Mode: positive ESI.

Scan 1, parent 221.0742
high [>30%]: m/z 221.074 [precursor] / 177.047 [C9H9N2S+ (loss of C2H4O)]
mid [5-30%]: m/z 150.037 [C8H8NS+ (loss of C3H5NO)] / 136.022 [C7H6NS+ (loss of C4H7NO)] / 109.011 [C6H5S+ (loss of C5H8N2O)]
low [<5%]: m/z 117.056 / 178.050 / 124.023 [C6H6NS+ (loss of C5H7NO)] / 151.041 / 203.064 [C11H11N2S+ (loss of H2O)] / 175.035 / 131.001 / 159.030 / 188.051 / 120.999 / 157.056 / 201.048 / 149.030 / 219.057 / 174.989 / 97.994 / 143.063 / 219.222 / 176.048 / 137.025 / 134.002 / 136.934 / 191.021
What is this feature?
Formula C11H12N2OS, ion [M+H]+. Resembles 2-(4-Morpholinyl)benzothiazole (c1ccc2sc(N3CCOCC3)nc2c1) but not peak for peak; possibly an isomer. Class: Benzothiazoles. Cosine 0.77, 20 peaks. Retention 312 s.

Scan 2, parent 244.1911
high [>30%]: m/z 226.180 [C13H24NO2+ (loss of H2O)]
mid [5-30%]: m/z 208.171 [C13H22NO+ (loss of 2 H2O)] / 180.172 / 198.185 [C12H24NO+ (loss of CH2O2)] / 227.179 / 181.160 [C12H21O+ (loss of CH5NO2)] / 173.128 / 107.085 [C8H11+ (loss of C5H15NO3)] / 209.151 [C13H21O2+ (loss of H2O + NH3)] / 111.080 [C7H11O+ (loss of C6H15NO2)] / 226.216 / 109.099 [C8H13+ (loss of C5H13NO3)]
low [<5%]: m/z 121.103 / 138.125 / 209.173 / 244.194 / 163.150 [C12H19+ (loss of CH7NO3)] / 135.115 [C10H15+ (loss of C3H11NO3)] / 142.122 [C8H16NO+ (loss of C5H10O2)] / 231.092 / 143.016 / 124.112 / 188.067 / 220.976 / 107.103 / 95.073 / 110.094 / 174.009
Which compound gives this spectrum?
Likely formula C13H25NO3 ([M+H]+, ion C13H26NO3+). (p = 0.84). Retention 364 s.
Chance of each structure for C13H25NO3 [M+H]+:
- 0.15 N-Undecanoylglycine, CCCCCCCCCCC(=O)NCC(=O)O
- 0.85 none of these

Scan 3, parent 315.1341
high [>30%]: m/z 297.121 [C17H17N2O3+ (loss of H2O)] / 227.118 [C14H15N2O+ (loss of C3H4O3)] / 315.135 [precursor] / 255.112 [C15H15N2O2+ (loss of C2H4O2)]
mid [5-30%]: m/z 298.125 / 197.070 [C12H9N2O+ (loss of C5H10O3)] / 149.069 [C8H9N2O+ (loss of C9H10O3)] / 274.088 / 210.092 [C14H12NO+ (loss of C3H7NO3)] / 212.097 / 256.102 / 211.088 [C13H11N2O+ (loss of C4H8O3)] / 135.121 / 176.903 / 241.131 / 269.126 [C16H17N2O2+ (loss of CH2O2)] / 276.032 / 159.055 [C9H7N2O+ (loss of C8H12O3)] / 173.081 [C8H13O4+ (loss of C9H6N2)] / 247.244 / 200.132 / 135.003 / 150.145 / 160.076 [C10H10NO+ (loss of C7H9NO3)] / 266.966 / 270.122 / 286.189 / 134.062
Which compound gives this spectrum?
Likely formula C17H18N2O4 ([M+H]+, ion C17H19N2O4+). (p = 0.78). Retention 366 s.

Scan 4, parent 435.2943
high [>30%]: m/z 155.070 [C8H11O3+] / 163.132 [C8H19O3+] / 317.196 [C16H29O6+ (loss of C6H14O2)] / 145.123 [C8H17O2+] / 217.107 [C10H17O5+] / 255.160
mid [5-30%]: m/z 318.200 / 173.082 [C8H13O4+] / 157.086 [C8H13O3+] / 156.074 / 111.045 [C6H7O2+] / 261.135 [C12H21O6+ (loss of C10H22O2)] / 107.069 [C4H11O3+] / 256.162 / 273.168 [C14H25O5+ (loss of C8H18O3)] / 146.128 / 218.109 / 291.179 / 158.094
low [<5%]: m/z 433.205 / 164.133 / 113.067 / 101.972 / 201.113 [C10H17O4+] / 372.027 / 97.070 / 112.049 / 257.176
What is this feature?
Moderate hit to Bis[2-(2-butoxyethoxy)ethyl] hexandioate, CCCCOCCOCCOC(=O)CCCCC(=O)OCCOCCOCCCC; C22H42O8 as [M+H]+. The formula is firmer than the structure. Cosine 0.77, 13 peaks. Retention 562 s.

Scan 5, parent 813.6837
high [>30%]: m/z 184.074
mid [5-30%]: m/z 813.680 [precursor] / 185.075 / 345.108
low [<5%]: m/z 125.001 [C2H6O4P+] / 491.308 / 495.300 / 626.586 / 611.238 / 307.206 / 549.283 / 706.176 / 493.331 / 488.933 / 194.860 / 448.910 / 784.609 / 664.937 / 156.137 / 185.990 / 633.515 / 261.106 / 492.443 / 264.276 / 492.200 / 186.075 / 417.265 / 134.999
Annotation?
Fragments are those of a sphingomyelin. Mass fits SM 42:2;O2, C47H93N2O6P, as [M+H]+. Sum composition; the individual chains are not resolved. Retention 666 s.

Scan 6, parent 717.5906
high [>30%]: m/z 184.072 [C5H15NO4P+] / 717.584 [precursor]
mid [5-30%]: m/z 715.534 / 417.282 / 370.238 / 369.221 / 593.566 / 311.308 [C19H39N2O+] / 542.926 / 379.224 / 693.290 / 185.093 / 282.267 / 367.243 / 407.290 [C21H44O5P+] / 410.274 / 237.099 / 280.178 / 383.924 / 436.322 [C22H47NO5P+] / 706.473 / 458.998 / 491.335 / 597.933 / 437.277 [C20H42N2O6P+] / 654.245 / 363.080 / 368.243
Identity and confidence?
Fragments are those of a sphingomyelin. Mass fits SM 35:1;O2, C40H81N2O6P, as [M+H]+. Sum composition; the individual chains are not resolved. Retention 691 s.

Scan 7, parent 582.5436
high [>30%]: m/z 282.280 [C18H36NO+] / 564.534 [C36H70NO3+ (loss of H2O)] / 283.282
mid [5-30%]: m/z 300.287 [C18H38NO2+] / 565.537 / 301.292 / 284.289 / 566.552 / 582.544 [precursor]
low [<5%]: m/z 193.125 / 141.168 / 322.085 / 548.052 / 426.323 / 109.096 / 151.147 / 315.299 / 119.082 / 201.983 / 530.427 / 150.128 / 132.983 / 241.112 / 107.964 / 522.318 / 241.155 / 478.346 / 580.580
Best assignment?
Likely formula C36H71NO4 ([M+H]+, ion C36H72NO4+). (p = 0.93). Retention 738 s.

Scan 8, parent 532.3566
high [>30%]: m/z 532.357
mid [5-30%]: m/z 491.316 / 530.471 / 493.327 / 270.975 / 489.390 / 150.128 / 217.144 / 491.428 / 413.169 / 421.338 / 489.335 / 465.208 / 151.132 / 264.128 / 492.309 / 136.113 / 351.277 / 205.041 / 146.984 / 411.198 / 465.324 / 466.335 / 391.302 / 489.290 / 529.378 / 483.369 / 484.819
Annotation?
Not annotated. Retention 788 s.

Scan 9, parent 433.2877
high [>30%]: m/z 433.289 [precursor] / 195.059 [C9H11N2OS+] / 177.048 [C9H9N2S+]
mid [5-30%]: m/z 196.061 / 178.052 / 393.298 / 283.265 [C18H35O2+ (loss of C7H6N2S)] / 197.055
low [<5%]: m/z 150.037 [C8H8NS+] / 226.949 / 415.278 [C25H39N2OS+ (loss of H2O)] / 394.295 / 136.021 / 158.962 / 179.044 / 227.959 / 284.269 / 417.318 / 310.306 / 95.087 / 138.015 / 194.888 / 153.033 / 430.353 / 303.191 / 239.238
Which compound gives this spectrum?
Likely formula C25H40N2O2S ([M+H]+, ion C25H41N2O2S+). Class: Benzothiazoles. (p = 0.97). Retention 798 s.
Chance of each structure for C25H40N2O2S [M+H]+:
- 0.12 CCCCCCCCCCCCCCCC(=O)OCCNc1nc2ccccc2s1 (in silico)
- 0.88 none of these

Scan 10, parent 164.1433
high [>30%]: m/z 164.144 [precursor] / 135.104 / 134.097 [C9H12N+ (loss of C2H6)]
mid [5-30%]: m/z 149.122 / 120.079 [C8H10N+ (loss of C3H8)] / 136.106 / 148.111 [C10H14N+ (loss of CH4)] / 162.108
low [<5%]: m/z 150.123 / 121.093 / 93.068 [C7H9+ (loss of C4H9N)] / 107.073 / 122.098 / 162.132 / 106.068 / 130.069 / 94.066 / 122.070 / 146.098 / 161.102 / 105.070 / 124.019
What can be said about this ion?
Likely formula C11H17N ([M+H]+, ion C11H18N+). Class: Pyridines and derivatives. (p = 0.99). Retention 841 s.

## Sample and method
Species: Streptococcus pneumoniae
Instrument: maXis
Preparation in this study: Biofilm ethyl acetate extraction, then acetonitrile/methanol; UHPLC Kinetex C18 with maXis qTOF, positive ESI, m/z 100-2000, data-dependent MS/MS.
Sample metadata: material: biofilm extract
Study: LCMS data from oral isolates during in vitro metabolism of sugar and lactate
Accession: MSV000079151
